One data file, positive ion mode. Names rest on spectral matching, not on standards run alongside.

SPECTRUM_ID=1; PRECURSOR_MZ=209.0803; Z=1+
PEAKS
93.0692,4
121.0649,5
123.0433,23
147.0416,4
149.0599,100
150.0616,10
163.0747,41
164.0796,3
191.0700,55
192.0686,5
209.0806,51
Composition C11H13O4+; not identified further. tR 118 s.
Assigned peaks: 209.0806 C11H13O4+ precursor; 191.0700 C11H11O3+ (loss of H2O); 163.0747 C10H11O2+ (loss of CH2O2); 149.0599 C9H9O2+ (loss of C2H4O2); 123.0433 C7H7O2+ (loss of C4H6O2); 121.0649 C8H9O+ (loss of C3H4O3)

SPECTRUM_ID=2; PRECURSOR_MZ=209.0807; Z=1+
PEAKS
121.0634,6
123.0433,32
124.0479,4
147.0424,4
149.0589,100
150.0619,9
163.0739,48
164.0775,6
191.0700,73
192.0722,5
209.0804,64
Composition C11H13O4+; not identified further. tR 120 s.
Assigned peaks: 209.0804 C11H13O4+ precursor; 191.0700 C11H11O3+ (loss of H2O); 149.0589 C9H9O2+ (loss of C2H4O2); 123.0433 C7H7O2+ (loss of C4H6O2)

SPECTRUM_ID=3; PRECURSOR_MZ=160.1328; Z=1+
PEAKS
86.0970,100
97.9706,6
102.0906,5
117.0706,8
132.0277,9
Composition C8H18NO2+; not identified further. Likely class: Carboxylic acids and derivatives. tR 122 s.
Assigned peaks: 102.0906 C5H12NO+ (loss of C3H6O); 86.0970 C5H12N+ (loss of C3H6O2)

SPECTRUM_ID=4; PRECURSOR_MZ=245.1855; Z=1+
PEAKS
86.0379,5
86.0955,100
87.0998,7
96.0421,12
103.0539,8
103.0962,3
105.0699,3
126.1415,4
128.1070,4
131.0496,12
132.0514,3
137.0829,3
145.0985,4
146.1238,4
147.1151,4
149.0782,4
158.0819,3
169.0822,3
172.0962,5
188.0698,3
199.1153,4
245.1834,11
Likely formula C12H24N2O3 ([M+H]+, ion C12H25N2O3+). Likely class: Carboxylic acids and derivatives. tR 133 s.
Assigned peaks: 245.1834 C12H25N2O3+ precursor; 172.0962 C8H14NO3+ (loss of C4H11N); 131.0496 C9H7O+ (loss of C3H18N2O2); 103.0539 C8H7+ (loss of C4H18N2O3); 86.0955 C5H12N+ (loss of C7H13NO3)
Structure candidates for C12H24N2O3 [M+H]+, most likely first: Leucylleucine, CC(C)CC(N)C(=O)NC(CC(C)C)C(=O)O: 8%; H-Leu-Ile-OH, CCC(C)C(NC(=O)C(N)CC(C)C)C(=O)O: 5%; not listed: 87%

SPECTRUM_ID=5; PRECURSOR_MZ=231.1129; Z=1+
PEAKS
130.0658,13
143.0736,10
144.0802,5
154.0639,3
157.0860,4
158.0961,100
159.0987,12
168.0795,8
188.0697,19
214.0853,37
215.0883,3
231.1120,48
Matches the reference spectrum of Tetrahydroharman-3-carboxylic acid. Formula C13H14N2O2, ion [M+H]+, structure N1C(C(=O)O)Cc2c([nH]c3ccccc23)C1C. Compound class: Harmala alkaloids. tR 134 s.
Assigned peaks: 231.1120 C13H15N2O2+ precursor; 214.0853 C13H12NO2+ (loss of NH3); 188.0697 C11H10NO2+ (loss of C2H5N); 168.0795 C12H10N+ (loss of CH5NO2); 158.0961 C11H12N+ (loss of C2H3NO2); 154.0639 C11H8N+ (loss of C2H7NO2); 144.0802 C10H10N+ (loss of C3H5NO2); 143.0736 C10H9N+•; 130.0658 C9H8N+ indolylmethyl (quinolinium)

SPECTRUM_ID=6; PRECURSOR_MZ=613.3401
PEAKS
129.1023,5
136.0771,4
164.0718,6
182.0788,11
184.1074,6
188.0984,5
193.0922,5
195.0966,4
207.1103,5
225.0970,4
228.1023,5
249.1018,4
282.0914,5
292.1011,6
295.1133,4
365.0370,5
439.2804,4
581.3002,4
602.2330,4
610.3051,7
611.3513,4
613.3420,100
No confident match or formula. tR 157 s.

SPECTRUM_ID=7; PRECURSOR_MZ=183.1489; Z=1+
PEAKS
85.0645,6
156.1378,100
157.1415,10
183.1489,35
Likely formula C10H18N2O ([M+H]+, ion C10H19N2O+). tR 168 s.
Assigned peaks: 183.1489 C10H19N2O+ precursor; 156.1378 C9H18NO+ (loss of HCN); 85.0645 C5H9O+ (loss of C5H10N2)

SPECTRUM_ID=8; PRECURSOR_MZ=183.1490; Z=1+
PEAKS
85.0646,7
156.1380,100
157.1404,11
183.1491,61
Likely formula C10H18N2O ([M+H]+, ion C10H19N2O+). tR 169 s.
Assigned peaks: 183.1491 C10H19N2O+ precursor; 156.1380 C9H18NO+ (loss of HCN); 85.0646 C5H9O+ (loss of C5H10N2)

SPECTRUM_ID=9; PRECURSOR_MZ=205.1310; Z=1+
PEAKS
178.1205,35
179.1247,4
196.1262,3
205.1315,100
Composition C10H18N2NaO+; not identified further. tR 169 s.
Assigned peaks: 205.1315 C10H18N2NaO+ precursor; 178.1205 C9H17NNaO+ (loss of HCN)

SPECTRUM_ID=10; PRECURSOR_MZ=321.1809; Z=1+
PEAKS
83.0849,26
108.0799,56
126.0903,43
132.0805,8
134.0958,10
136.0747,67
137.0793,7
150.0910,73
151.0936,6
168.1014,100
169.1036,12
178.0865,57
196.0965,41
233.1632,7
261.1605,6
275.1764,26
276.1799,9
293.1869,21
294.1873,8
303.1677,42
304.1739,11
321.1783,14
Likely formula C17H24N2O4 ([M+H]+, ion C17H25N2O4+). tR 169 s.
Assigned peaks: 321.1783 C17H25N2O4+ precursor; 261.1605 C15H21N2O2+ (loss of C2H4O2); 233.1632 C14H21N2O+ (loss of C3H4O3); 196.0965 C10H14NO3+ (loss of C7H11NO); 178.0865 C10H12NO2+ (loss of C7H13NO2); 168.1014 C9H14NO2+ (loss of C8H11NO2); 150.0910 C9H12NO+ (loss of C8H13NO3); 136.0747 C8H10NO+ (loss of C9H15NO3); 134.0958 C9H12N+ (loss of C8H13NO4); 132.0805 C9H10N+ (loss of C8H15NO4); 126.0903 C7H12NO+ (loss of C10H13NO3); 108.0799 C7H10N+; 83.0849 C6H11+

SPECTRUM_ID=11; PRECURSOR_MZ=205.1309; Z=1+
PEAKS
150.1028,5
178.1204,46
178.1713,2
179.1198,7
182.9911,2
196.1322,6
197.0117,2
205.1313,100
Composition C10H18N2NaO+; not identified further. tR 170 s.
Assigned peaks: 205.1313 C10H18N2NaO+ precursor; 178.1204 C9H17NNaO+ (loss of HCN); 150.1028 C10H14O+•

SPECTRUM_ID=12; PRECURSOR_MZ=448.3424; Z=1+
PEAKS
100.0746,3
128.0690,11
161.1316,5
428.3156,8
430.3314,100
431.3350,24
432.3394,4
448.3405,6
Composition C27H46NO4+; not identified further. Likely class: Steroids and steroid derivatives. tR 171 s.
Assigned peaks: 448.3405 C27H46NO4+ precursor; 430.3314 C27H44NO3+ (loss of H2O); 161.1316 C12H17+
